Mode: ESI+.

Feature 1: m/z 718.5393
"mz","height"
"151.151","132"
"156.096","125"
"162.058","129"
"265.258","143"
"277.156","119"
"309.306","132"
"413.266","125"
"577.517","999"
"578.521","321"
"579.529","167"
Lipid: PE 34:1 (C39H76NO8P, [M+H]+). It comes off at 417 s.
Peaks:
413.266: C19H42O7P+
577.517: C37H69O4+

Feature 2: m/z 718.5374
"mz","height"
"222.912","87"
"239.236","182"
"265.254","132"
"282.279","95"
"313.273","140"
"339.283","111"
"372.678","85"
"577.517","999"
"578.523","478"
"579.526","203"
Level 3: PE 34:1 | C39H76NO8P | [M+H]+. It comes off at 453 s.
Peaks:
239.236: C16H31O+
282.279: C18H36NO+
313.273: C19H37O3+
577.517: C37H69O4+

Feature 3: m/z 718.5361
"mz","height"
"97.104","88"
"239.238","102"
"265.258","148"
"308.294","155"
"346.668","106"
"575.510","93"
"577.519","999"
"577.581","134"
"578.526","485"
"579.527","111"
phosphatidylethanolamine; PE 34:1; C39H76NO8P; [M+H]+. Only the total of carbons and double bonds is known. It comes off at 454 s.
Peaks:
239.238: C16H31O+
308.294: C20H38NO+
577.519: C37H69O4+
578.526: C33H73NO4P+

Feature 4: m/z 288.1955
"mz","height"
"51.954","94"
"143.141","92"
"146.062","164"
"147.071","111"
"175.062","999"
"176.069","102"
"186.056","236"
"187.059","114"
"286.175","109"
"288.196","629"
The ion is C18H26NO2+. It comes off at 517 s.
Peaks:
176.069: C10H10NO2+
288.196: C18H26NO2+ (precursor)

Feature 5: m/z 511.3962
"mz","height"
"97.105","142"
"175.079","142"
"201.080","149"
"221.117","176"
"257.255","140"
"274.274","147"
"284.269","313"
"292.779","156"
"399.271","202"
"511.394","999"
No annotation. It comes off at 540 s.

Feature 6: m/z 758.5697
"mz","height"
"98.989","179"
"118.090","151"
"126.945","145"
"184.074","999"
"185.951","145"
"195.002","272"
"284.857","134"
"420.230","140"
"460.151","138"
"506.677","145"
[M+H]+ of PC 34:2, C42H80NO8P (rule-based lipid annotation). It comes off at 566 s.
Peaks:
184.074: C12H10NO+

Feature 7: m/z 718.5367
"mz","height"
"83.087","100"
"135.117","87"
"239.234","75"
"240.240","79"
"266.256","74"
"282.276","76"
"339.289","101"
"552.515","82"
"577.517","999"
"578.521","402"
phosphatidylethanolamine; PE 34:1; C39H76NO8P; [M+H]+. It comes off at 613 s.
Peaks:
135.117: C10H15+
239.234: C16H31O+
282.276: C18H36NO+
339.289: C21H39O3+
552.515: C38H66NO+
577.517: C37H69O4+

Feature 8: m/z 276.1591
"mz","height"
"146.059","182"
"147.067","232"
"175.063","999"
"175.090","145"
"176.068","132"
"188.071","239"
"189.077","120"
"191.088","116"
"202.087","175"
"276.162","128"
C16H22NO3+; most likely C16H21NO3 as [M+H]+. No structure assigned. It comes off at 768 s.
Peaks:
146.059: C9H8NO+
188.071: C11H10NO2+ (C5H12O lost)
202.087: C12H12NO2+ (C4H10O lost)

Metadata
Study organism: Homo sapiens
Acquired on: maXis
Study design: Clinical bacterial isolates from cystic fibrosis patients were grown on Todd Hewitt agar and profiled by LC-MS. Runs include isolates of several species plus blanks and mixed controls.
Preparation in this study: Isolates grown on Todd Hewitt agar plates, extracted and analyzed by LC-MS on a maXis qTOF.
Medium: Todd Hewitt agar
Material: clinical isolate from cystic fibrosis patient
Title: CF Strains Todd Hewitt Agar
Keywords: Cystic fibrosis, bacterial isolates
